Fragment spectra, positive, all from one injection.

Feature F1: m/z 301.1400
84.0446=82 (C4H6NO+); 85.0286=78 (C4H5O2+); 109.0649=43 (C7H9O+ loss of C6H12N2O5); 114.0664=93; 127.0755=38 (C7H11O2+ loss of C6H10N2O4); 129.0659=52 (C5H9N2O2+ loss of C8H12O4); 130.0501=95 (C5H8NO3+ loss of C8H13NO3); 137.0598=100 (C8H9O2+ loss of C5H12N2O4); 154.0865=43 (C8H12NO2+ loss of C5H9NO4); 172.0970=80 (C8H14NO3+ loss of C5H7NO3)
-> Ion C13H21N2O6+, likely [M+H]+ of C13H20N2O6; structure open. Likely class: Carboxylic acids and derivatives. Estimated probability 0.92. Retention time: 45 s.

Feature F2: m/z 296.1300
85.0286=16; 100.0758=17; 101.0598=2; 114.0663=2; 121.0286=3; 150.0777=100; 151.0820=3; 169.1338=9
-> No annotation. Retention time: 45 s.

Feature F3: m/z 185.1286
98.0601=6 (C5H8NO+ loss of C4H9NO); 100.0758=7 (C5H10NO+ loss of C4H7NO); 125.1075=26 (C7H13N2+ loss of C2H4O2); 126.0914=100 (C7H12NO+ loss of C2H5NO); 127.0951=2; 143.1180=15 (C7H15N2O+ loss of C2H2O); 185.1286=21 (C9H17N2O2+ precursor)
-> Ion formula C9H17N2O2+; adduct and structure open. Likely class: Pyrrolidines. Estimated probability 1.00. Retention time: 46 s.

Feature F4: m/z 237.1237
84.0809=15 (C5H10N+ loss of C7H7NO3); 94.0651=12 (C6H8N+ loss of C6H9NO3); 120.0809=6 (C8H10N+ loss of C4H7NO3); 130.0499=8 (C5H8NO3+ loss of C7H9N); 148.1121=94 (C10H14N+ loss of C2H3NO3); 158.0966=18 (C11H12N+ loss of CH5NO3); 175.1231=100 (C11H15N2+ loss of CH2O3); 176.1070=8 (C11H14NO+ loss of CH3NO2); 219.1134=8 (C12H15N2O2+ loss of H2O); 237.1248=10 (C12H17N2O3+ precursor)
-> Ion formula C12H17N2O3+; adduct and structure open. Estimated probability 1.00. Retention time: 50 s.
Chance of each structure for C12H18N2O4 [M+H-H2O]+: 0.25 pyrraline, NC(CCCCn1c(C=O)ccc1CO)C(=O)O | 0.75 not listed

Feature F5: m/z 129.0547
55.0548=100 (C4H7+ loss of C2H2O3); 56.0581=3; 56.9653=3; 59.0497=33 (C3H7O+ loss of C3H2O2); 69.0339=36 (C4H5O+ loss of C2H4O2); 83.0494=55 (C5H7O+ loss of CH2O2); 84.0446=20; 101.0598=40 (C5H9O2+ loss of CO); 111.0442=18 (C6H7O2+ loss of H2O); 129.0547=17 (C6H9O3+ precursor)
-> Ion formula C6H9O3+; adduct and structure open. Likely class: Lactones. Estimated probability 1.00. Retention time: 54 s.

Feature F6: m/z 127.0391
56.9653=4; 71.0495=15 (C4H7O+ loss of C2O2); 81.0337=34 (C5H5O+ loss of CH2O2); 81.0701=14; 84.9599=9; 85.0649=6; 99.0441=69 (C5H7O2+ loss of CO); 109.0285=10 (C6H5O2+ loss of H2O); 109.0648=3; 127.0390=100 (C6H7O3+ precursor)
-> Ion formula C6H7O3+; adduct and structure open. Estimated probability 1.00. Retention time: 55 s.

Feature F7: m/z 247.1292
70.0291=26 (C3H4NO+ loss of C7H15NO4); 74.0240=15 (C2H4NO2+ loss of C8H15NO3); 86.0966=100 (C5H12N+ loss of C5H7NO5); 88.0394=12 (C3H6NO2+ loss of C7H13NO3); 91.0543=17 (C7H7+ loss of C3H12N2O5); 129.0659=13 (C5H9N2O2+ loss of C5H10O3); 132.1020=47 (C6H14NO2+ loss of C4H5NO3); 155.1180=12 (C8H15N2O+ loss of C2H4O4); 201.1234=72 (C9H17N2O3+ loss of CH2O2); 247.1288=18 (C10H19N2O5+ precursor)
-> Ion C10H19N2O5+, likely [M+H]+ of C10H18N2O5; structure open. Estimated probability 0.96. Retention time: 56 s.
Chance of each structure for C10H18N2O5 [M+H]+: 0.43 beta-Aspartylleucine, CC(C)CC(NC(=O)CC(N)C(=O)O)C(=O)O | 0.03 Asp-Ile, CCC(C)C(NC(=O)C(N)CC(=O)O)C(=O)O | 0.54 not listed

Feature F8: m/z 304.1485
70.0291=19 (C3H4NO+); 85.0286=18 (C4H5O2+); 86.0966=100 (C5H12N+); 127.0503=27 (C5H7N2O2+ loss of C7H15NO4); 132.1020=61 (C6H14NO2+ loss of C6H8N2O4); 143.1180=23 (C7H15N2O+ loss of C5H7NO5); 145.0609=37 (C5H9N2O3+ loss of C7H13NO3); 173.0559=31 (C6H9N2O4+ loss of C6H13NO2); 189.1235=17 (C8H17N2O3+ loss of C4H5NO3); 240.1344=32 (C11H18N3O3+ loss of CH2O2 + H2O)
-> Ion C12H22N3O6+, likely [M+H]+ of C12H21N3O6; structure open. Likely class: Polypeptides. Estimated probability 0.97. Retention time: 60 s.
Chance of each structure for C12H21N3O6 [M+H]+: 0.16 Asp-Gly-Leu, CC(C)CC(NC(=O)CNC(=O)C(N)CC(=O)O)C(=O)O | 0.09 Asp-Gly-Ile, CCC(C)C(NC(=O)CNC(=O)C(N)CC(=O)O)C(=O)O | 0.75 not listed

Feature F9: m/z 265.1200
74.0967=5; 83.0605=5 (C4H7N2+ loss of C9H10O4); 84.0446=20 (C4H6NO+ loss of C9H11NO3); 91.0544=17 (C7H7+ benzyl/tropylium); 129.0658=13 (C5H9N2O2+ loss of C8H8O2); 130.0500=100 (C5H8NO3+ loss of C8H9NO); 136.0759=16 (C8H10NO+ loss of C5H7NO3); 147.0766=12 (C5H11N2O3+ loss of C8H6O); 201.0069=3; 265.1183=4 (C13H17N2O4+ precursor)
-> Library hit: Phenylacetylglutamine; C13H16N2O4; [M+H]+; NC(=O)CCC(NC(=O)Cc1ccccc1)C(=O)O. Class: Carboxylic acids and derivatives. Retention time: 60 s.

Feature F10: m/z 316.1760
60.0813=19 (C3H10N+); 81.0701=12 (C6H9+); 85.0286=100 (C4H5O2+); 109.0649=19 (C7H9O+); 137.0599=42 (C8H9O2+ loss of C7H17NO4); 139.0866=12; 155.0704=32 (C8H11O3+ loss of C7H15NO3); 173.0812=15 (C8H13O4+ loss of C7H13NO2); 257.1019=13 (C12H17O6+ loss of C3H9N); 316.1755=95 (C15H26NO6+ precursor)
-> Level 3: CAR 8:2;O2 | C15H25NO6 | [M+H]+. Only the carbons, unsaturation and extra oxygens of the chain are known. Retention time: 62 s.

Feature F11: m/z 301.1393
81.0701=33 (C6H9+); 84.0446=77 (C4H6NO+); 85.0286=59 (C4H5O2+); 109.0649=43 (C7H9O+ loss of C6H12N2O5); 127.0755=38 (C7H11O2+ loss of C6H10N2O4); 129.0659=50 (C5H9N2O2+ loss of C8H12O4); 130.0500=94 (C5H8NO3+ loss of C8H13NO3); 137.0598=100 (C8H9O2+ loss of C5H12N2O4); 154.0864=43 (C8H12NO2+ loss of C5H9NO4); 172.0970=75 (C8H14NO3+ loss of C5H7NO3)
-> Ion C13H21N2O6+, likely [M+H]+ of C13H20N2O6; structure open. Likely class: Carboxylic acids and derivatives. Estimated probability 0.94. Retention time: 64 s.

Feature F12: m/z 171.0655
55.0548=26 (C4H7+ loss of C4H4O4); 69.0339=23 (C4H5O+ loss of C4H6O3); 79.0545=82 (C6H7+ loss of C2H4O4); 83.0494=36 (C5H7O+ loss of C3H4O3); 107.0492=100 (C7H7O+ loss of CH2O2 + H2O); 111.0441=52 (C6H7O2+ loss of C2H4O2); 125.0598=46 (C7H9O2+ loss of CH2O2); 129.0547=62 (C6H9O3+ loss of C2H2O); 135.0441=99 (C8H7O2+ loss of 2 H2O); 153.0548=24 (C8H9O3+ loss of H2O)
-> Formula only (level 4): ion C8H11O4+; adduct uncertain. Retention time: 67 s.

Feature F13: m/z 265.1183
83.0606=3 (C4H7N2+ loss of C9H10O4); 84.0446=23 (C4H6NO+ loss of C9H11NO3); 91.0543=16 (C7H7+ benzyl/tropylium); 101.0709=4 (C4H9N2O+ loss of C9H8O3); 129.0658=13 (C5H9N2O2+ loss of C8H8O2); 130.0500=100 (C5H8NO3+ loss of C8H9NO); 136.0758=16 (C8H10NO+ loss of C5H7NO3); 137.0598=4; 147.0766=11 (C5H11N2O3+ loss of C8H6O); 265.1181=4 (C13H17N2O4+ precursor)
-> [M+H]+, C13H16N2O4, NC(=O)CCC(NC(=O)Cc1ccccc1)C(=O)O, Phenylacetylglutamine [level 2]. Belongs to Organic acids and derivatives > Carboxylic acids and derivatives. Retention time: 71 s.

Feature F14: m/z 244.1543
60.0813=5 (C3H10N+ loss of C9H12O4); 83.0493=14 (C5H7O+ loss of C7H15NO3); 84.0810=5 (C5H10N+ loss of C7H12O4); 85.0286=100 (C4H5O2+ loss of C8H17NO2); 91.0543=14 (C7H7+ loss of C5H15NO4); 101.0597=4 (C5H9O2+ loss of C7H13NO2); 126.0220=34; 164.0708=7 (C9H10NO2+ loss of C3H12O2); 185.0810=27 (C9H13O4+ loss of C3H9N); 244.1542=27 (C12H22NO4+ precursor)
-> CAR 5:1, C12H21NO4, [M+H]+; acylcarnitine by its class-specific fragments. The chain is known only by its carbons and double bonds. Retention time: 71 s.

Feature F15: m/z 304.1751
60.0813=24 (C3H10N+); 85.0286=83 (C4H5O2+); 97.0649=9 (C6H9O+); 115.0756=11 (C6H11O2+ loss of C8H15NO4); 125.0598=48 (C7H9O2+ loss of C7H17NO4); 143.0704=43 (C7H11O3+ loss of C7H15NO3); 161.0811=20 (C7H13O4+ loss of C7H13NO2); 227.0918=19 (C11H15O5+ loss of C3H11NO); 245.1021=21 (C11H17O6+ loss of C3H9N); 304.1750=100 (C14H26NO6+ precursor)
-> Level 3: CAR 7:1;O2 | C14H25NO6 | [M+H]+. Retention time: 72 s.

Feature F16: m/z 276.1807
60.0813=13 (C3H10N+); 85.0286=100 (C4H5O2+ loss of C9H21NO3); 103.0391=9 (C4H7O3+ loss of C9H19NO2); 128.0707=23 (C6H10NO2+ loss of C7H16O3); 130.0501=8 (C5H8NO3+ loss of C8H18O2); 132.0445=13 (C8H6NO+ loss of C5H20O4); 145.0497=11 (C6H9O4+ loss of C7H17NO); 217.1073=10 (C10H17O5+ loss of C3H9N); 245.0335=7; 276.1803=75 (C13H26NO5+ precursor)
-> Lipid: CAR 6:0;O (C13H25NO5, [M+H]+). The places of the oxygens and of any double bond are not determined. Retention time: 72 s.

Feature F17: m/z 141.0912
67.0546=22 (C5H7+ loss of C3H6O2); 71.0495=37 (C4H7O+ loss of C4H6O); 81.0701=44 (C6H9+ loss of C2H4O2); 95.0492=13 (C6H7O+ loss of C2H6O); 95.0856=100 (C7H11+ loss of CH2O2); 97.0649=22 (C6H9O+ loss of C2H4O); 98.0602=15; 99.0806=13 (C6H11O+ loss of C2H2O); 113.9638=30; 131.9743=15
-> Ion formula C8H13O2+; adduct and structure open. Estimated probability 1.00. Retention time: 72 s.

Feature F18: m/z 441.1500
84.0446=76 (C4H6NO+); 91.0543=18 (C7H7+); 129.0659=30 (C5H9N2O2+); 130.0500=73 (C5H8NO3+); 136.0758=46 (C8H10NO+); 141.0183=17 (C6H5O4+); 245.0334=41 (C12H7NO5+•); 246.0367=17; 247.1078=21 (C13H15N2O3+ loss of C6H10O7); 288.0710=100 (C11H14NO8+ loss of C8H11NO2)
-> Ion C19H25N2O10+, likely [M+H]+ of C19H24N2O10; structure open. Likely class: Carboxylic acids and derivatives. Estimated probability 0.96. Retention time: 73 s.
Chance of each structure for C19H24N2O10 [M+H]+: 0.13 NC(=O)CCC(NC(=O)Cc1ccccc1)C(=O)OC1OC(C(=O)O)C(O)C(O)C1O (in silico) | 0.87 not listed

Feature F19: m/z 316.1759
60.0813=17 (C3H10N+); 85.0286=100 (C4H5O2+); 109.0648=18 (C7H9O+); 137.0598=41 (C8H9O2+ loss of C7H17NO4); 155.0704=29 (C8H11O3+ loss of C7H15NO3); 173.0811=12 (C8H13O4+ loss of C7H13NO2); 216.1232=18 (C10H18NO4+ loss of C5H8O2); 239.0914=10 (C12H15O5+ loss of C3H11NO); 257.1018=13 (C12H17O6+ loss of C3H9N); 316.1760=88 (C15H26NO6+ precursor)
-> Level 3: CAR 8:2;O2 | C15H25NO6 | [M+H]+. Retention time: 73 s.

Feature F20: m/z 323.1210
70.0655=3 (C4H8N+); 123.0529=6 (C4H8N2NaO+); 151.0480=5 (C5H8N2NaO2+ loss of C8H12O4); 152.0321=11 (C5H7NNaO3+ loss of C8H13NO3); 169.0587=6 (C5H10N2NaO3+ loss of C8H10O3); 176.0686=4 (C8H11NNaO2+ loss of C5H9NO4); 195.0630=10 (C8H12NaO4+ loss of C5H8N2O2); 278.1003=6 (C12H17NNaO5+ loss of CH3NO); 306.0945=22 (C13H17NNaO6+ loss of NH3); 323.1214=100 (C13H20N2NaO6+ precursor)
-> Ion C13H20N2NaO6+, likely [M+Na]+ of C13H20N2O6; structure open. Likely class: Carboxylic acids and derivatives. Estimated probability 0.95. Retention time: 74 s.

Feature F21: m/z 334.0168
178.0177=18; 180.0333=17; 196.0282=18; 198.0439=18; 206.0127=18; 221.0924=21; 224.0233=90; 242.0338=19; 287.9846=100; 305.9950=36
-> Unknown. Retention time: 76 s.

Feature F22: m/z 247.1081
84.0446=49 (C4H6NO+ loss of C9H9NO2); 85.0286=44 (C4H5O2+ loss of C9H10N2O); 86.0966=13; 91.0543=100 (C7H7+ loss of C6H8N2O3); 129.0659=73 (C5H9N2O2+ loss of C8H6O); 130.0500=21 (C5H8NO3+ loss of C8H7N); 134.0602=19 (C8H8NO+ loss of C5H7NO2); 136.0758=36 (C8H10NO+ loss of C5H5NO2); 201.1600=11; 229.1340=22
-> Ion C13H15N2O3+, likely [M+H]+ of C13H14N2O3; structure open. Estimated probability 0.73. Retention time: 78 s.
Chance of each structure: 0.48 Antineoplaston A10, O=C1CCC(NC(=O)Cc2ccccc2)C(=O)N1 as [M+H]+ | 0.26 Phenylacetylglutamine, NC(=O)CCC(NC(=O)Cc1ccccc1)C(=O)O as [M+H-H2O]+ | 0.26 not listed

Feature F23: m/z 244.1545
60.0813=6 (C3H10N+ loss of C9H12O4); 83.0494=14 (C5H7O+ loss of C7H15NO3); 84.0810=7 (C5H10N+ loss of C7H12O4); 85.0286=100 (C4H5O2+ loss of C8H17NO2); 130.0500=9 (C5H8NO3+ loss of C7H14O); 145.1338=6; 164.0708=7 (C9H10NO2+ loss of C3H12O2); 185.0810=27 (C9H13O4+ loss of C3H9N); 227.1757=6; 244.1544=25 (C12H22NO4+ precursor)
-> Level 3: CAR 5:1 | C12H21NO4 | [M+H]+. Retention time: 82 s.

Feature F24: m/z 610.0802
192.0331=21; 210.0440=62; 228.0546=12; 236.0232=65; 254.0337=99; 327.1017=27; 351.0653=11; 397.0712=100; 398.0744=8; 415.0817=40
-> No annotation. Retention time: 83 s.

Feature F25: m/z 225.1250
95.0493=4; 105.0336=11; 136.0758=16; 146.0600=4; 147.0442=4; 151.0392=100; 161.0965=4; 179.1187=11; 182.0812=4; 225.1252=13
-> Unassigned. Retention time: 84 s.

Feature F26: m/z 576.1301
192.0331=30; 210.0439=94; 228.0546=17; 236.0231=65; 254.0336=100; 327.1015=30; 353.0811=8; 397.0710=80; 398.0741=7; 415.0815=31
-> No confident match or formula. Retention time: 84 s.

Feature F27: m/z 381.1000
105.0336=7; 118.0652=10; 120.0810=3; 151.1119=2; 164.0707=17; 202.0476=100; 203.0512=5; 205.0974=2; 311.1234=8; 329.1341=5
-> Not annotated. Retention time: 85 s.

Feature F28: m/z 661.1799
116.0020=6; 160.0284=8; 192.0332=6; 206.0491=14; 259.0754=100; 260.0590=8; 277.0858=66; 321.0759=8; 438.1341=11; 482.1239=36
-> No confident match or formula. Retention time: 91 s.

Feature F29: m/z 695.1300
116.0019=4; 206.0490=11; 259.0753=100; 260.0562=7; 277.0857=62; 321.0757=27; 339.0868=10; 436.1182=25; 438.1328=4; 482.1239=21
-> Unknown. Retention time: 91 s.

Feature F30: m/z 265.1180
83.0606=5 (C4H7N2+ loss of C9H10O4); 84.0446=20 (C4H6NO+ loss of C9H11NO3); 91.0543=16 (C7H7+ benzyl/tropylium); 101.0710=4 (C4H9N2O+ loss of C9H8O3); 129.0659=13 (C5H9N2O2+ loss of C8H8O2); 130.0500=100 (C5H8NO3+ loss of C8H9NO); 136.0758=16 (C8H10NO+ loss of C5H7NO3); 147.0765=12 (C5H11N2O3+ loss of C8H6O)
-> Level 2: Phenylacetylglutamine | C13H16N2O4 | [M+H]+ | NC(=O)CCC(NC(=O)Cc1ccccc1)C(=O)O. Compound class: Organic acids and derivatives > Carboxylic acids and derivatives. Retention time: 92 s.

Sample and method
Sample origin: Homo sapiens
Acquired on: Q Exactive
Study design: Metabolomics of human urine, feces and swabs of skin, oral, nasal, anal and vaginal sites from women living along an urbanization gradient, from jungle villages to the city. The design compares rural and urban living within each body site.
This injection: method: C18 positive ESI, Q Exactive; clinical group: healthy; extract: methanol; material: urine
Data set: Amerindians UrbanizationGradient
